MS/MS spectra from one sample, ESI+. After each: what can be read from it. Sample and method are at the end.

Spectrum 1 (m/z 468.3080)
* 95.074  5.83
* 97.105  6.91
* 104.108  28.52 (C5H14NO+)
* 163.143  6.48
* 184.072  100.00
* 255.171  7.56 (C11H28O4P+)
* 307.157  6.26
* 316.902  7.34
* 322.265  6.05
* 380.943  6.26
* 414.650  9.50
* 417.360  8.42
* 425.770  6.70
* 450.223  9.07
* 450.302  6.91 (C22H45NO6P+)
* 460.185  7.13
* 466.324  14.47
* 468.308  96.78 (C22H47NO7P+ (precursor))
-> Lipid: LPC 14:0 (C22H46NO7P, [M+H]+). Observed at 5.4 min.

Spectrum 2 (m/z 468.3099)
* 86.096  10.49 (C5H12N+)
* 104.107  25.88 (C5H14NO+)
* 123.079  5.42
* 124.996  5.77
* 184.073  78.32 (C5H15NO4P+)
* 193.161  6.82
* 216.001  7.52
* 221.164  5.07
* 230.194  5.07
* 258.110  5.07 (C8H21NO6P+)
* 267.127  5.25
* 294.314  8.39 (C20H40N+)
* 299.252  5.07
* 416.096  6.29
* 419.152  5.94
* 442.786  5.94
* 451.483  5.94
* 468.311  100.00 (C22H47NO7P+ (precursor))
-> Level 3: LPC 14:0 | C22H46NO7P | [M+H]+. Observed at 5.4 min.

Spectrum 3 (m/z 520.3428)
* 86.096  7.24 (C5H12N+)
* 98.099  6.31
* 101.043  6.54
* 104.107  36.45 (C5H14NO+)
* 105.108  7.24
* 109.028  6.31 (C6H5O2+)
* 148.008  7.95
* 157.077  7.24
* 184.073  67.29 (C5H15NO4P+)
* 189.166  10.52
* 230.754  6.31
* 380.098  7.48
* 490.832  6.54
* 501.279  7.24
* 502.333  10.75 (C26H49NO6P+)
* 503.519  9.34
* 517.291  8.41
* 520.339  100.00 (C26H51NO7P+ (precursor))
-> lysophosphatidylcholine; LPC 18:2; C26H50NO7P; [M+H]+. Observed at 5.8 min.

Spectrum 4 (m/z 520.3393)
* 86.093  1.80
* 104.106  16.31 (C5H14NO+)
* 124.999  7.00 (C2H6O4P+)
* 131.086  1.88 (C10H11+)
* 141.093  2.38
* 154.927  2.09
* 159.021  2.24 (C6H8O3P+)
* 163.111  2.17 (C11H15O+)
* 184.073  43.80 (C5H15NO4P+)
* 219.022  1.95
* 245.118  2.45 (C15H17O3+)
* 253.020  2.31
* 327.116  1.88
* 333.172  1.80
* 335.293  1.80 (C22H39O2+)
* 381.325  2.17
* 405.874  1.88
* 520.340  100.00 (C26H51NO7P+ (precursor))
-> Lipid: LPC 18:2 (C26H50NO7P, [M+H]+). The chain is known only by its carbons and double bonds. Observed at 5.8 min.

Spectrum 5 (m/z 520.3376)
* 86.095  2.86 (C5H12N+)
* 104.106  19.40 (C5H14NO+)
* 125.000  9.86 (C2H6O4P+)
* 165.049  1.84
* 166.062  2.35
* 184.073  59.23 (C5H15NO4P+)
* 185.076  7.95
* 186.086  3.37
* 199.047  1.84
* 258.116  4.20
* 278.003  1.91
* 308.932  1.84
* 337.280  2.93
* 433.925  2.16
* 456.960  2.04
* 471.234  2.16
* 502.320  4.07
* 520.340  100.00 (C26H51NO7P+ (precursor))
-> [M+H]+ of LPC 18:2, C26H50NO7P (rule-based lipid annotation). Observed at 5.8 min.

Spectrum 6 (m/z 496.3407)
* 85.029  4.08 (C4H5O2+)
* 95.078  2.69
* 97.106  3.38
* 123.117  3.82
* 124.998  6.34
* 140.069  2.86
* 184.047  9.03
* 184.073  100.00 (C5H15NO4P+)
* 185.076  12.50
* 189.172  3.12
* 313.286  3.47
* 353.308  4.77 (C22H41O3+)
* 401.284  2.69
* 409.135  3.99
* 458.292  2.78
* 491.028  2.52
* 494.337  3.38
* 496.337  23.00 (C24H51NO7P+ (precursor))
-> [M+H]+ of LPC 16:0, C24H50NO7P (rule-based lipid annotation). Observed at 5.9 min.

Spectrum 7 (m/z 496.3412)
* 86.098  1.56
* 125.000  6.46 (C2H6O4P+)
* 184.073  100.00 (C5H15NO4P+)
* 185.076  10.86
* 186.078  1.25
* 313.280  1.28
* 324.164  1.00
* 353.307  3.79
* 354.315  1.25
* 494.324  1.59
* 494.360  1.09
* 496.339  56.64 (C24H51NO7P+ (precursor))
-> Ion formula C24H51NO7P+; adduct and structure open. Class: Glycerophospholipids. (p = 0.99). Observed at 5.9 min.

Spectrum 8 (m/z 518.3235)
* 86.097  17.79 (C5H12N+)
* 104.105  32.98
* 146.980  19.31
* 147.120  8.46
* 178.139  6.94
* 184.073  100.00
* 215.022  5.86
* 258.107  9.98
* 263.248  7.37
* 313.271  20.18
* 459.246  16.49 (C21H41NaO7P+)
* 487.551  6.51
* 502.326  5.64
* 503.322  7.59
* 507.513  9.11
* 515.306  9.55
* 516.328  8.46
* 518.316  30.37 (C24H50NNaO7P+ (precursor))
-> Ion formula C24H50NNaO7P+; adduct and structure open. Another ion of the same compound would help confirm this. (p = 0.97). Observed at 5.9 min.

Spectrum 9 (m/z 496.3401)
* 86.096  2.05 (C5H12N+)
* 104.106  19.29 (C5H14NO+)
* 105.110  0.89
* 125.000  4.02 (C2H6O4P+)
* 184.073  51.22 (C5H15NO4P+)
* 185.077  3.66
* 258.110  1.14
* 313.274  1.64
* 478.327  3.92 (C24H49NO6P+)
* 479.336  1.19
* 496.341  100.00 (C24H51NO7P+ (precursor))
-> [M+H]+ of LPC 16:0, C24H50NO7P (rule-based lipid annotation). Observed at 6.1 min.

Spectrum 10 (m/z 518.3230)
* 86.098  2.63 (C5H12N+)
* 104.108  40.53 (C5H14NO+)
* 105.108  3.42
* 146.982  11.63 (C2H5NaO4P+)
* 184.072  12.21
* 196.079  2.05
* 313.275  7.58 (C19H37O3+)
* 314.277  4.26
* 449.201  2.16
* 452.838  1.79
* 459.162  1.79
* 459.249  62.11 (C21H41NaO7P+)
* 460.252  9.63
* 478.333  1.84
* 485.776  1.68
* 515.317  6.32
* 515.825  4.53
* 518.324  100.00 (C24H50NNaO7P+ (precursor))
-> [M+Na]+ of C24H50NO7P. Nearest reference: LPC 16:0; the fit is partial. The spectrum gives chain length, not branching or attachment site. Class: lysophosphatidylcholine. Observed at 6.1 min.

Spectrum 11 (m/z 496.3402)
* 86.096  2.35 (C5H12N+)
* 104.107  19.75 (C5H14NO+)
* 105.110  0.97
* 124.999  5.33 (C2H6O4P+)
* 166.061  0.55
* 184.073  54.79 (C5H15NO4P+)
* 185.078  3.16
* 186.078  0.83
* 258.108  1.48
* 313.275  2.36 (C19H37O3+)
* 314.280  0.93
* 478.330  5.12 (C24H49NO6P+)
* 479.330  1.20
* 496.340  100.00 (C24H51NO7P+ (precursor))
-> Lipid: LPC 16:0 (C24H50NO7P, [M+H]+). Observed at 6.1 min.

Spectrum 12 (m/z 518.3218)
* 86.097  5.25 (C5H12N+)
* 104.106  34.45 (C5H14NO+)
* 105.113  1.47
* 125.000  2.59
* 146.982  11.87 (C2H5NaO4P+)
* 176.994  2.80
* 184.074  5.65
* 313.274  10.53 (C19H37O3+)
* 314.274  2.19
* 394.050  1.40
* 459.249  55.37 (C21H41NaO7P+)
* 460.254  16.61
* 461.252  2.91
* 478.263  1.69
* 515.321  5.57
* 515.814  8.52
* 516.325  4.21
* 518.323  100.00 (C24H50NNaO7P+ (precursor))
-> Level 3: C24H50NO7P | [M+Na]+ | LPC 16:0 or isomer. Branching and the place of the chain on the backbone are not determined. Belongs to lysophosphatidylcholine. Observed at 6.1 min.

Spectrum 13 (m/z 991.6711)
* 104.106  12.22 (C5H14NO+)
* 125.000  3.07
* 184.073  53.42 (C5H15NO4P+)
* 185.076  2.49
* 218.102  2.27
* 231.082  2.49
* 459.250  5.71
* 460.257  2.41
* 478.322  4.75
* 496.341  100.00
* 497.208  2.71
* 497.340  13.98
* 498.345  2.93
* 510.352  2.85
* 515.311  3.22
* 518.324  6.07
* 839.444  2.41
* 991.675  41.77 (C48H101N2O14P2+ (precursor))
-> Ion formula C48H101N2O14P2+; adduct and structure open. Class: Glycerophospholipids. (p = 0.98). Observed at 6.1 min.

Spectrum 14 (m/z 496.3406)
* 86.096  2.15
* 104.107  22.20 (C5H14NO+)
* 105.110  1.41
* 125.000  6.24 (C2H6O4P+)
* 166.065  0.71
* 184.073  61.18 (C5H15NO4P+)
* 185.077  3.89
* 258.110  2.15
* 313.274  2.64 (C19H37O3+)
* 478.330  3.92 (C24H49NO6P+)
* 479.332  0.98
* 496.340  100.00 (C24H51NO7P+ (precursor))
-> [M+H]+ of LPC 16:0, C24H50NO7P (rule-based lipid annotation). Observed at 6.1 min.

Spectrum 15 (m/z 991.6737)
* 104.107  30.81 (C5H14NO+)
* 184.074  94.29 (C5H15NO4P+)
* 185.077  4.91
* 209.075  3.34
* 258.116  6.09
* 313.274  4.02 (C19H37O3+)
* 459.250  5.30
* 478.326  5.99
* 496.340  100.00
* 497.343  28.47
* 498.352  5.10
* 510.351  3.63
* 518.328  9.52
* 519.326  7.17
* 520.323  4.22
* 590.263  3.34
* 727.272  3.24
* 991.675  55.76 (C48H101N2O14P2+ (precursor))
-> Ion formula C48H101N2O14P2+; adduct and structure open. Class: Glycerophospholipids. (p = 0.98). Observed at 6.1 min.

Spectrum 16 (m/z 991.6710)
* 104.107  12.99 (C5H14NO+)
* 105.110  3.67
* 146.980  3.01
* 184.072  69.78 (C5H15NO4P+)
* 185.077  4.18
* 258.111  5.14
* 445.221  3.59
* 459.255  3.01
* 478.334  14.75
* 496.290  3.52
* 496.339  100.00
* 497.342  25.68
* 498.361  3.08
* 518.325  8.00
* 520.329  2.64
* 632.279  3.08
* 661.270  2.57
* 991.671  78.81 (C48H101N2O14P2+ (precursor))
-> Ion formula C48H101N2O14P2+; adduct and structure open. Class: Glycerophospholipids. (p = 0.98). Observed at 6.1 min.

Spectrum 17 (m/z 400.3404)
* 85.029  32.96 (C4H5O2+)
* 95.085  4.57 (C7H11+)
* 101.984  4.76
* 112.088  5.52
* 129.080  5.71
* 141.015  4.57
* 239.245  5.71
* 263.182  5.91
* 330.004  4.76
* 341.162  5.91
* 341.269  7.24 (C20H37O4+)
* 359.143  5.52
* 367.001  4.76
* 381.316  4.76
* 397.771  5.14
* 398.292  11.24
* 398.324  18.29
* 400.343  100.00 (C23H46NO4+ (precursor))
-> Level 3: CAR 16:0 | C23H45NO4 | [M+H]+. Observed at 6.2 min.

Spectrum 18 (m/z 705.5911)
* 104.109  2.43
* 124.993  2.23
* 167.994  2.64
* 184.036  3.58
* 184.073  100.00 (C5H15NO4P+)
* 185.078  3.79
* 186.083  2.70
* 199.828  2.30
* 516.828  2.37
* 517.331  2.70
* 530.532  2.16
* 566.557  15.01
* 567.400  2.30
* 567.551  7.03
* 643.989  3.85
* 645.004  2.70
* 703.567  7.10
* 705.586  23.54 (C39H82N2O6P+ (precursor))
-> sphingomyelin; SM 34:0;O2; C39H81N2O6P; [M+H]+. Observed at 6.2 min.

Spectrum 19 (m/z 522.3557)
* 88.038  9.18 (C3H6NO2+)
* 104.106  24.23 (C5H14NO+)
* 124.997  12.72
* 173.022  4.76 (C3H10O6P+)
* 174.993  4.20
* 184.072  51.22 (C5H15NO4P+)
* 313.231  4.32
* 339.287  5.86 (C21H39O3+)
* 341.306  8.29 (C21H41O3+)
* 374.090  4.87
* 460.250  7.30
* 504.341  4.43
* 505.342  4.20
* 508.228  4.53
* 519.331  15.60
* 520.278  4.20
* 520.342  12.17
* 522.358  100.00 (C26H53NO7P+ (precursor))
-> lysophosphatidylcholine; LPC 18:1; C26H52NO7P; [M+H]+. Observed at 6.2 min.

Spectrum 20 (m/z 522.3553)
* 88.039  2.66
* 104.106  19.76 (C5H14NO+)
* 125.002  8.67
* 142.026  3.06
* 162.795  2.08
* 166.064  2.20
* 184.073  79.49 (C5H15NO4P+)
* 185.073  3.12
* 313.278  3.41
* 331.287  2.60
* 341.301  5.32
* 421.295  3.06
* 460.266  3.06
* 504.354  5.95
* 519.326  9.19
* 520.273  2.48
* 520.328  3.99
* 522.355  100.00 (C26H53NO7P+ (precursor))
-> lysophosphatidylcholine; LPC 18:1; C26H52NO7P; [M+H]+. The chain is known only by its carbons and double bonds. Observed at 6.3 min.

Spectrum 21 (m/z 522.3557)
* 86.097  3.74 (C5H12N+)
* 104.107  19.62 (C5H14NO+)
* 105.112  2.98
* 125.001  3.32 (C2H6O4P+)
* 142.025  2.17 (C2H9NO4P+)
* 173.019  1.91
* 184.074  52.34 (C5H15NO4P+)
* 185.077  3.23
* 258.117  3.11
* 339.307  2.34 (C25H39+)
* 341.305  6.64 (C21H41O3+)
* 369.290  2.64
* 460.251  3.53
* 504.344  5.83 (C26H51NO6P+)
* 519.265  1.96
* 519.318  3.96
* 520.327  3.45
* 522.357  100.00 (C26H53NO7P+ (precursor))
-> Lipid: LPC 18:1 (C26H52NO7P, [M+H]+). Observed at 6.3 min.

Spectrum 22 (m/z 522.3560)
* 86.096  4.14 (C5H12N+)
* 104.106  29.15 (C5H14NO+)
* 123.044  24.21 (C7H7O2+)
* 125.000  10.44 (C2H6O4P+)
* 137.058  8.05
* 147.040  6.48
* 163.074  23.89
* 184.073  90.09 (C5H15NO4P+)
* 185.076  7.18
* 219.061  4.68 (C5H16O7P+)
* 263.057  7.89
* 345.278  26.88 (C23H37O2+)
* 346.284  8.44
* 369.279  5.87
* 410.286  5.50
* 485.286  9.25
* 486.292  4.52
* 522.356  100.00 (C26H53NO7P+ (precursor))
-> LPC 18:1, C26H52NO7P, [M+H]+; lysophosphatidylcholine by its class-specific fragments. Observed at 6.3 min.

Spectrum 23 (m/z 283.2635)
* 81.069  25.78 (C6H9+)
* 83.086  26.51 (C6H11+)
* 85.101  46.53 (C6H13+)
* 97.102  27.66 (C7H13+)
* 121.101  38.57 (C9H13+)
* 125.097  35.40 (C8H13O+)
* 135.116  41.89 (C10H15+)
* 139.112  31.74 (C9H15O+)
* 149.132  27.83 (C11H17+)
* 153.128  20.09 (C10H17O+)
* 157.122  19.36 (C9H17O2+)
* 163.149  23.93
* 167.145  27.10
* 209.191  20.91 (C14H25O+)
* 247.241  67.29 (C18H31+)
* 265.253  100.00 (C18H33O+)
* 266.260  29.44
* 283.264  21.31 (C18H35O2+ (precursor))
-> Ion formula C18H35O2+; adduct and structure open. (p = 1.00). Observed at 6.3 min.

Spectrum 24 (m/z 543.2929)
* 104.104  7.89
* 110.074  3.01
* 122.028  3.01
* 124.049  3.63
* 181.012  3.63
* 184.074  3.81
* 198.987  3.37
* 199.022  49.56 (C6H8NaO6+)
* 200.022  4.34
* 270.061  3.28
* 281.129  2.93
* 328.201  2.84
* 339.225  3.55
* 367.221  3.19
* 367.263  27.66
* 368.261  7.80
* 485.255  5.76
* 543.293  100.00 (C29H44NaO8+ (precursor))
-> Ion formula C29H44NaO8+; adduct and structure open. (p = 0.94). Observed at 6.3 min.

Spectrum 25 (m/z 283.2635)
* 81.070  20.39 (C6H9+)
* 83.084  22.91 (C6H11+)
* 85.102  32.59 (C6H13+)
* 95.086  29.49 (C7H11+)
* 97.100  26.20 (C7H13+)
* 111.118  19.37 (C8H15+)
* 121.100  22.91
* 125.132  19.71 (C9H17+)
* 135.116  25.78 (C10H15+)
* 139.111  34.72 (C9H15O+)
* 149.132  43.21 (C11H17+)
* 153.126  26.54 (C10H17O+)
* 163.147  29.39
* 167.141  27.98
* 177.163  26.20
* 247.241  100.00 (C18H31+)
* 265.254  90.58 (C18H33O+)
* 283.263  20.81 (C18H35O2+ (precursor))
-> Ion formula C18H35O2+; adduct and structure open. (p = 1.00). Observed at 6.3 min.

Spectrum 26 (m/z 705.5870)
* 97.102  1.61
* 124.997  4.68 (C4HN2O3+)
* 184.031  1.66
* 184.073  100.00 (C5H15NO4P+)
* 185.077  4.09
* 326.277  1.36
* 337.103  1.36
* 340.324  1.70
* 449.710  1.66
* 563.519  3.31
* 565.302  1.46
* 566.556  14.99
* 602.220  1.41
* 643.600  1.46
* 644.023  1.51
* 703.506  1.36
* 703.579  5.70
* 705.589  21.47 (C39H82N2O6P+ (precursor))
-> SM 34:0;O2, C39H81N2O6P, [M+H]+; sphingomyelin by its class-specific fragments. Sum composition; the individual chains are not resolved. Observed at 6.4 min.

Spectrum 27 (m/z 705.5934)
* 86.097  1.97
* 117.089  2.12
* 125.002  7.89
* 161.078  1.77
* 184.073  100.00 (C5H15NO4P+)
* 185.077  2.07
* 186.076  1.87
* 189.019  1.68
* 347.140  1.68
* 486.792  1.58
* 521.973  1.63
* 563.499  2.51
* 566.552  8.87 (C36H72NO3+)
* 567.552  3.99
* 643.993  2.07
* 644.024  2.32
* 703.552  1.97
* 705.585  20.10 (C39H82N2O6P+ (precursor))
-> Lipid: SM 34:0;O2 (C39H81N2O6P, [M+H]+). Observed at 6.4 min.

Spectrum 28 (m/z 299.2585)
* 81.069  12.77 (C6H9+)
* 83.085  9.09 (C6H11+)
* 95.087  6.03 (C7H11+)
* 97.100  22.66 (C7H13+)
* 109.102  10.06 (C8H13+)
* 111.116  9.53 (C8H15+)
* 123.116  12.94 (C9H15+)
* 125.132  6.56 (C9H17+)
* 141.127  29.93 (C9H17O+)
* 151.107  6.25
* 169.156  5.58
* 179.144  4.88
* 193.159  5.45
* 245.224  11.52
* 253.254  27.44 (C17H33O+)
* 263.236  17.72 (C18H31O+)
* 281.248  17.82 (C18H33O2+)
* 299.260  100.00 (C18H35O3+ (precursor))
-> Ion formula C18H35O3+; adduct and structure open. (p = 1.00). Observed at 6.5 min.

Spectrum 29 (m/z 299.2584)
* 81.068  7.77
* 83.085  7.02 (C6H11+)
* 95.085  5.93 (C7H11+)
* 97.100  15.00 (C7H13+)
* 109.102  6.98 (C8H13+)
* 111.115  8.57
* 123.117  11.95 (C9H15+)
* 125.134  6.60
* 141.127  35.86 (C9H17O+)
* 151.110  7.23
* 165.130  5.77
* 179.180  7.15 (C13H23+)
* 193.156  5.68
* 245.228  16.17 (C18H29+)
* 253.254  24.37 (C17H33O+)
* 263.236  21.23 (C18H31O+)
* 281.246  23.99 (C18H33O2+)
* 299.258  100.00 (C18H35O3+ (precursor))
-> Ion formula C18H35O3+; adduct and structure open. Class: Fatty Acyls. (p = 1.00). Observed at 6.5 min.

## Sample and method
Organism: Homo sapiens
Acquired on: impact
Time: day 18
Method: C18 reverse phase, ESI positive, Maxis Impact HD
Clinical group: healthy
Material: feces
Extract: ethanol-water (9:1)
Study: Malawi Legume Study
Repository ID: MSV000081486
